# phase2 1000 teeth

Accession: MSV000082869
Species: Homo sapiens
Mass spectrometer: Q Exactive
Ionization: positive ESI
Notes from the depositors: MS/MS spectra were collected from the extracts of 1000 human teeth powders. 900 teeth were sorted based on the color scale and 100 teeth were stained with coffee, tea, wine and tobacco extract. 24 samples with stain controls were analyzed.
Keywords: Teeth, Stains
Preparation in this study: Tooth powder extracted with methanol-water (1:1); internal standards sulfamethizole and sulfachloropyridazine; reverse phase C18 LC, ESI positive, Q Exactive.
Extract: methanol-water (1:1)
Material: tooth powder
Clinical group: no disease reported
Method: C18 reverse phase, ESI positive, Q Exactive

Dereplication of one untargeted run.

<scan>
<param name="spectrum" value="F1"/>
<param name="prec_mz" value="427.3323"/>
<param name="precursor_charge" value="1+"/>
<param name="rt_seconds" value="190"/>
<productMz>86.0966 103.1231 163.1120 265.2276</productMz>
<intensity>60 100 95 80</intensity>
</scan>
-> Ion C27H43N2O2+, likely [M+H]+ of C27H42N2O2; structure open. Likely class: Benzene and substituted derivatives.
Peak assignments: 86.0966: C5H12N+; 103.1231: C5H15N2+; 163.1120: C11H15O+; 265.2276: C16H29N2O+

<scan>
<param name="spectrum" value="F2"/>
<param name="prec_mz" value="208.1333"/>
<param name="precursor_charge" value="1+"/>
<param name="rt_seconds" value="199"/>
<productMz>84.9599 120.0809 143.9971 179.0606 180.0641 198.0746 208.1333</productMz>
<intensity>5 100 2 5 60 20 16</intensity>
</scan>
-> The ion is C12H18NO2+.
Peak assignments: 120.0809: C8H10N+; 208.1333: C12H18NO2+ (precursor)

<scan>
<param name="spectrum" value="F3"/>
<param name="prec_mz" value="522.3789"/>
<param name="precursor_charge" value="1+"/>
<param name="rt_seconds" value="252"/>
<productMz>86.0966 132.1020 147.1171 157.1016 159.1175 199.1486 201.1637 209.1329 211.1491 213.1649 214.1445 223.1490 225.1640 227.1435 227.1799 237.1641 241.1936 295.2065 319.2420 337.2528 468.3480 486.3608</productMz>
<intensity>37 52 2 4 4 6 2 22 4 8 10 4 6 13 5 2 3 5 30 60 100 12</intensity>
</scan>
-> [M+H]+ of C30H51NO6: Leucocholic acid, CC(C)CC(NC(=O)CCC(C)C1CCC2C3C(O)CC4CC(O)CCC4(C)C3CC(O)C12C)C(=O)O, or an isomer much like it. Likely class: Steroids and steroid derivatives.
Peak assignments: 86.0966: C5H12N+; 132.1020: C6H14NO2+; 157.1016: C12H13+; 159.1175: C12H15+; 199.1486: C15H19+; 209.1329: C16H17+; 211.1491: C16H19+; 213.1649: C16H21+; 214.1445: C11H20NO3+; 223.1490: C17H19+; 225.1640: C17H21+; 227.1435: C16H19O+; 227.1799: C17H23+; 468.3480: C30H46NO3+
Chance of each structure for C30H51NO6 [M+H]+: 0.08 Leucocholic acid, CC(C)CC(NC(=O)CCC(C)C1CCC2C3C(O)CC4CC(O)CCC4(C)C3CC(O)C12C)C(=O)O; 0.06 Ile-CA, CCC(C)C(NC(=O)CCC(C)C1CCC2C3C(O)CC4CC(O)CCC4(C)C3CC(O)C12C)C(=O)O; 0.06 CC(CCC(=O)NCCCCCC(=O)O)C1CCC2C3C(O)CC4CC(O)CCC4(C)C3CC(O)C12C; 0.03 CCC(C)C(NC(=O)CCC(C)C1CCC2C3CC(O)C4CC(O)CCC4(C)C3CC(O)C12C)C(=O)O; 0.03 COC(=O)C(NC(=O)CCC(C)C1CCC2C3C(O)CC4CC(O)CCC4(C)C3CC(O)C12C)C(C)C; 0.74 something else

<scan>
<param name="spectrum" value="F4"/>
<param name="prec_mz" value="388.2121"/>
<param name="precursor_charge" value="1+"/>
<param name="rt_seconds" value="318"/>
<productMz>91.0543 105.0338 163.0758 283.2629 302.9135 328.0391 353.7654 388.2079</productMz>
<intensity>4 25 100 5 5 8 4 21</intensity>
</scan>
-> The ion is C22H30NO5+.
Peak assignments: 105.0338: C7H5O+; 163.0758: C10H11O2+

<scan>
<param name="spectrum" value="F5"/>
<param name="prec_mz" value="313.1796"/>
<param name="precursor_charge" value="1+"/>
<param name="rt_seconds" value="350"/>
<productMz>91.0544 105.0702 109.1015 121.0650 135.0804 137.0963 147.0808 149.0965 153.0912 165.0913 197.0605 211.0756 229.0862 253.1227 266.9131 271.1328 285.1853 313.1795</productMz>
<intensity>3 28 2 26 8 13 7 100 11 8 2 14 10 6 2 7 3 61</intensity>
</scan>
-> Tentative composition C20H25O3+.
Peak assignments: 105.0702: C8H9+; 121.0650: C8H9O+; 135.0804: C9H11O+; 137.0963: C9H13O+; 147.0808: C10H11O+; 149.0965: C10H13O+; 153.0912: C9H13O2+; 165.0913: C10H13O2+; 211.0756: C14H11O2+; 229.0862: C14H13O3+; 253.1227: C17H17O2+; 271.1328: C17H19O3+; 313.1795: C20H25O3+ (precursor)

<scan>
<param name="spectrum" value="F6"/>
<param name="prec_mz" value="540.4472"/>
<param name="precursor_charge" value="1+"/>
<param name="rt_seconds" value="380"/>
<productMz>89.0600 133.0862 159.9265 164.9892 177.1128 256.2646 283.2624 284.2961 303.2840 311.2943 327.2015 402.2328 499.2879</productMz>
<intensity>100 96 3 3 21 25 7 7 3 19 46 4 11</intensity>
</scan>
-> The ion is C28H62NO8+. Likely class: Organooxygen compounds.
Peak assignments: 256.2646: C16H34NO+; 284.2961: C18H38NO+; 327.2015: C14H31O8+

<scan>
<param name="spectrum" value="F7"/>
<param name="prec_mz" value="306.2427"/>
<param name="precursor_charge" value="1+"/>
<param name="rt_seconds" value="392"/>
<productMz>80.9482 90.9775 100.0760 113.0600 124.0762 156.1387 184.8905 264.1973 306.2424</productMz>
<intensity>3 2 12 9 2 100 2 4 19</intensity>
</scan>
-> The ion is C19H32NO2+.
Peak assignments: 100.0760: C5H10NO+; 113.0600: C6H9O2+; 156.1387: C9H18NO+; 264.1973: C16H26NO2+; 306.2424: C19H32NO2+ (precursor)

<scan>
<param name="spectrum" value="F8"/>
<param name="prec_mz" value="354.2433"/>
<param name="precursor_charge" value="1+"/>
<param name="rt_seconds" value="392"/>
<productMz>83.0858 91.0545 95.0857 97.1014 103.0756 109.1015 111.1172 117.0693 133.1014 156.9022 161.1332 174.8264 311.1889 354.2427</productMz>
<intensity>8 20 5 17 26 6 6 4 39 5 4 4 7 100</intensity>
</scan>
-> Ion C23H32NO2+, likely [M+H]+ of C23H31NO2; structure open.
Peak assignments: 83.0858: C6H11+; 91.0545: C7H7+; 95.0857: C7H11+; 97.1014: C7H13+; 103.0756: C5H11O2+; 109.1015: C8H13+; 111.1172: C8H15+; 117.0693: C9H9+; 133.1014: C10H13+; 161.1332: C12H17+; 311.1889: C20H25NO2+•; 354.2427: C23H32NO2+ (precursor)
